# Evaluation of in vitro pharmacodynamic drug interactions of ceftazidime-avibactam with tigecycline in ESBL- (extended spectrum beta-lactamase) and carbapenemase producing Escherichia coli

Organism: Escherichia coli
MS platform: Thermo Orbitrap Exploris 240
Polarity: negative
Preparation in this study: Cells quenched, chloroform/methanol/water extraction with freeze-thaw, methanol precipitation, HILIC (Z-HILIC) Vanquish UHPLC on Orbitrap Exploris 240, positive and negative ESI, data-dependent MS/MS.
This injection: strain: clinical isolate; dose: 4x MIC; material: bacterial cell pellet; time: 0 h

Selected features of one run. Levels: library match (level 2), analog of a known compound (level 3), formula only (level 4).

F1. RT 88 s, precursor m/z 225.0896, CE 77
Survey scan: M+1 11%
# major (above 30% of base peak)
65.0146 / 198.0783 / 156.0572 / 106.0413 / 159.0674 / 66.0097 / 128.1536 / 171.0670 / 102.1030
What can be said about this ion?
Ion C11H9N6-, likely [M-H]- of C11H10N6; structure open. Estimated probability 0.93.
Annotated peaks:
65.0146 C3HN2-
106.0413 C5H4N3-
156.0572 C9H6N3- (loss of C2H3N3)
159.0674 C8H7N4- (loss of C3H2N2)
171.0670 C9H7N4- (loss of C2H2N2)
198.0783 C10H8N5- (loss of HCN)

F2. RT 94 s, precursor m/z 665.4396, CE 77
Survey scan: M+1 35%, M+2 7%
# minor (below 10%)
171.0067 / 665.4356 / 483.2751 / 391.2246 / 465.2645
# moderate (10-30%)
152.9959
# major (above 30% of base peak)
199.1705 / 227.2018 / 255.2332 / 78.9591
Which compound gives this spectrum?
Fragments are those of a phosphatidylglycerol (or its isomer BMP). Mass fits PG 28:0, C34H67O10P, as [M-H]-.
Annotated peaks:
78.9591 O3P-
152.9959 C3H6O5P-
171.0067 C3H8O6P-
199.1705 C12H23O2-
227.2018 C14H27O2-
255.2332 C16H31O2-
665.4356 C34H66O10P- precursor

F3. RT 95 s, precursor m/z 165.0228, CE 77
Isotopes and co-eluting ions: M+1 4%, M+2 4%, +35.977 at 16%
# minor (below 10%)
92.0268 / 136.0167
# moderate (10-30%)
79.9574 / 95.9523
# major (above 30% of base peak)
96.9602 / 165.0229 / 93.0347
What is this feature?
Ion C5H9O4S-, likely [M-H]- of C5H10O4S; structure open. Likely class: Organic sulfuric acids and derivatives. Estimated probability 1.00.
Annotated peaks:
96.9602 HO4S- (loss of C5H8)
165.0229 C5H9O4S- precursor
Structure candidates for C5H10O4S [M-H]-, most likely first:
16% [(3-methylbut-2-en-1-yl)oxy]sulfonic acid, CC(C)=CCOS(=O)(=O)O
3% pent-2-enyl hydrogen sulfate, CCC=CCOS(=O)(=O)O (in silico)
81% other

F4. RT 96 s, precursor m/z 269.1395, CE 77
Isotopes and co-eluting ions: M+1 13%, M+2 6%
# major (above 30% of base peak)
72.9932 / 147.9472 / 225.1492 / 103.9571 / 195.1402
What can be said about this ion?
The ion is C14H21O5-. Estimated probability 0.98.
Annotated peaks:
72.9932 C2HO3-
195.1402 C12H19O2- (loss of C2H2O3)
225.1492 C13H21O3- (loss of CO2)
Structure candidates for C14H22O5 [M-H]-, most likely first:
18% CC(C)C1CCC2(C)CC1C2(O)C(=O)C(O)C(=O)O
3% O=C(O)C(O)C(C(=O)O)C1CCCC2CCCCC21
79% other

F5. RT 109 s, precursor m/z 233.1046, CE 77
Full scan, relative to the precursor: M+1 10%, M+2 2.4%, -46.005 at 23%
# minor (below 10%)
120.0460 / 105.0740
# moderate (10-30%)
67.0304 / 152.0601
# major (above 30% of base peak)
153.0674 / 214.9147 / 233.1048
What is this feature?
The ion is C11H13N4O2-. Estimated probability 1.00.
Annotated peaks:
67.0304 C3H3N2-
120.0460 C7H6NO-
152.0601 C7H8N2O2-•
153.0674 C7H9N2O2- (loss of C4H4N2)
233.1048 C11H13N4O2- precursor

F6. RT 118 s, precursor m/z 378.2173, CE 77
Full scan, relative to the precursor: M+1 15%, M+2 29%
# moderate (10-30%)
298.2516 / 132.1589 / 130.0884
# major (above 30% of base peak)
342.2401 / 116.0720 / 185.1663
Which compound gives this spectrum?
Ion C17H33ClN3O4-, likely [M+Cl]- of C17H33N3O4; structure open. Estimated probability 0.94.
Annotated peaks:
116.0720 C5H10NO2-
130.0884 C6H12NO2-
185.1663 C10H21N2O-
342.2401 C17H32N3O4- (loss of HCl)

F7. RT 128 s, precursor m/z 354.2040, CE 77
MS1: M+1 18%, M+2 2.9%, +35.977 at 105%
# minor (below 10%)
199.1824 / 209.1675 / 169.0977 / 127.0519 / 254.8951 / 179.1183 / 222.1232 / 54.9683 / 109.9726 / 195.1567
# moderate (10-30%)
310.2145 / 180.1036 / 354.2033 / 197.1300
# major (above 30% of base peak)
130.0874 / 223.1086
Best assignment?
The ion is C17H28N3O5-. Estimated probability 1.00.
Annotated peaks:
127.0519 C5H7N2O2-
130.0874 C6H12NO2-
169.0977 C8H13N2O2-
179.1183 C10H15N2O-
180.1036 C10H14NO2-
197.1300 C10H17N2O2-
199.1824 C11H23N2O-
223.1086 C11H15N2O3-
310.2145 C16H28N3O3- (loss of CO2)
354.2033 C17H28N3O5- precursor

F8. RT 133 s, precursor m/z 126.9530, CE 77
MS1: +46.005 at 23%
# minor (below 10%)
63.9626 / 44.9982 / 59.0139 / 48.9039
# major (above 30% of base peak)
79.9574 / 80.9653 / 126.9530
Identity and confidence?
Ion CH3O3S2-, likely [M-H]- of CH4O3S2; structure open. Estimated probability 0.99.
Annotated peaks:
44.9982 CHO2- (loss of H2OS2)
80.9653 HO3S- (loss of CH2S)
126.9530 CH3O3S2- precursor
Structure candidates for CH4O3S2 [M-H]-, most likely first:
38% sulfanylmethanesulfonic acid, O=S(=O)(O)CS
37% sulfosulfanylmethane, CSS(=O)(=O)O
25% other

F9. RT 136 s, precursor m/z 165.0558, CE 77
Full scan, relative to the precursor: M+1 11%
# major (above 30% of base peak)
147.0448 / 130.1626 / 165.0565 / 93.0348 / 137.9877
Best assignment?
The ion is C9H9O3-. Estimated probability 0.99.
Annotated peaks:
93.0348 C6H5O- (loss of C3H4O2)
147.0448 C9H7O2- (loss of H2O)
165.0565 C9H9O3- precursor

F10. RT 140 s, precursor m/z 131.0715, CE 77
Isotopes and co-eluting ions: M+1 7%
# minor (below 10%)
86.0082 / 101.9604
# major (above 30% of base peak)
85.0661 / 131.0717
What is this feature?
The ion is C6H11O3-. Estimated probability 1.00.
Annotated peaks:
85.0661 C5H9O- (loss of CH2O2)
131.0717 C6H11O3- precursor

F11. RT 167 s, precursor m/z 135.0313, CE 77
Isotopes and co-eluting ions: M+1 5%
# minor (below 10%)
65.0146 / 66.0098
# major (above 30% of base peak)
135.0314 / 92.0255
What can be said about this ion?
The ion is C5H3N4O-. Likely class: Imidazopyrimidines. Estimated probability 1.00.
Annotated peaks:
65.0146 C3HN2- (loss of C2H2N2O)
92.0255 C4H2N3- (loss of HNCO)
135.0314 C5H3N4O- precursor

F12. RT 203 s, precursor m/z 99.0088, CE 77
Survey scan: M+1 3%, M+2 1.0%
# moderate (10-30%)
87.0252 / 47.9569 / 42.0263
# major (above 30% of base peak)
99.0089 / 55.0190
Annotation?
Ion C4H3O3-, likely [M-H]- of C4H4O3; structure open. Estimated probability 0.94.
Annotated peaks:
55.0190 C3H3O- (loss of CO2)
99.0089 C4H3O3- precursor
Structure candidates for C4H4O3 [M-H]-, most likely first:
34% Succinic anhydride, O=C1CCC(=O)O1
66% other

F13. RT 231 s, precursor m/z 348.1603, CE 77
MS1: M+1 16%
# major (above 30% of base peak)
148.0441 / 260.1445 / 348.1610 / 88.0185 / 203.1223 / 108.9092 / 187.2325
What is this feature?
Ion C14H26N3O5S-, likely [M-H]- of C14H27N3O5S; structure open. Estimated probability 0.97.
Annotated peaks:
148.0441 C5H10NO2S-
203.1223 C9H19N2OS-
260.1445 C11H22N3O2S- (loss of C3H4O3)
348.1610 C14H26N3O5S- precursor
Structure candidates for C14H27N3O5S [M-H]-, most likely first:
45% Thr-Val-Met, CSCCC(NC(=O)C(NC(=O)C(N)C(C)O)C(C)C)C(=O)O
55% other

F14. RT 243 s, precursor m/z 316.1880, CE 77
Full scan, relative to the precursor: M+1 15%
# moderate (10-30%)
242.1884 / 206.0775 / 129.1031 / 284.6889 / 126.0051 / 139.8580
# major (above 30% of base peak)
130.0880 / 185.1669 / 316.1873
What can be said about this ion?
Ion C14H26N3O5-, likely [M-H]- of C14H27N3O5; structure open. Likely class: Carboxylic acids and derivatives. Estimated probability 0.96.
Annotated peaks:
129.1031 C6H13N2O-
130.0880 C6H12NO2-
185.1669 C10H21N2O-
206.0775 C6H12N3O5-
242.1884 C12H24N3O2- (loss of C2H2O3)
316.1873 C14H26N3O5- precursor
Structure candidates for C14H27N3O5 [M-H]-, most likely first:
11% Ser-Val-Ile, CCC(C)C(NC(=O)C(NC(=O)C(N)CO)C(C)C)C(=O)O
7% Ser-Val-Leu, CC(C)CC(NC(=O)C(NC(=O)C(N)CO)C(C)C)C(=O)O
82% other

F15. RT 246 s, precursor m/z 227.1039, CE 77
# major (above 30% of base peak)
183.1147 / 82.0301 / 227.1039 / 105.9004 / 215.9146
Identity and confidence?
Ion C10H15N2O4-, likely [M-H]- of C10H16N2O4; structure open. Estimated probability 0.90.
Annotated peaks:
82.0301 C4H4NO-
183.1147 C9H15N2O2- (loss of CO2)
227.1039 C10H15N2O4- precursor
Structure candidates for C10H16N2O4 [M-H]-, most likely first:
40% Pyroglutamylvaline, CC(C)C(NC(=O)C1CCC(=O)N1)C(=O)O
7% 3-(3,6-dioxo-5-propan-2-ylpiperazin-2-yl)propanoic acid, CC(C)C1NC(=O)C(CCC(=O)O)NC1=O
53% other

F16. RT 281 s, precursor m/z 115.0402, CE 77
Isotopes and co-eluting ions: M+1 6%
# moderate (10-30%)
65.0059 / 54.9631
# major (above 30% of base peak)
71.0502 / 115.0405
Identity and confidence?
Ion C5H7O3-, likely [M-H]- of C5H8O3; structure open. Estimated probability 0.90.
Annotated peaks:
71.0502 C4H7O- (loss of CO2)
115.0405 C5H7O3- precursor
Structure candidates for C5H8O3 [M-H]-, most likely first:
14% 4-hydroxypent-2-enoic acid, CC(O)C=CC(=O)O
8% 3-Oxopentanoic acid, CCC(=O)CC(=O)O
7% alpha-Ketoisovaleric acid, CC(C)C(=O)C(=O)O
71% other

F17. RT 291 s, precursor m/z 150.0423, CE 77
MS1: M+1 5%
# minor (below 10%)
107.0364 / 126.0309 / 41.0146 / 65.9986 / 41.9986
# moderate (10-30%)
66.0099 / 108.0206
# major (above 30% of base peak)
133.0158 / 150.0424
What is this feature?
Putatively guanine (C5H5N5O, [M-H]-): [nH]1cnc2[nH]c(N)nc(=O)c12. (Organoheterocyclic compounds / Imidazopyrimidines).
Annotated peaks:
107.0364 C4H3N4- (loss of HNCO)
108.0206 C4H2N3O- (loss of CH2N2)
150.0424 C5H4N5O- precursor

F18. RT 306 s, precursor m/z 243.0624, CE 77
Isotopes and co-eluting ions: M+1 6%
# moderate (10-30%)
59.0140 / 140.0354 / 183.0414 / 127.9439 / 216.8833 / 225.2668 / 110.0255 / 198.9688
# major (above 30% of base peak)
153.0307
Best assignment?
The ion is C9H11N2O6-. Estimated probability 1.00.
Annotated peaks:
59.0140 C2H3O2-
110.0255 C5H4NO2-
140.0354 C6H6NO3-
153.0307 C6H5N2O3- (loss of C3H6O3)
183.0414 C7H7N2O4- (loss of C2H4O2)
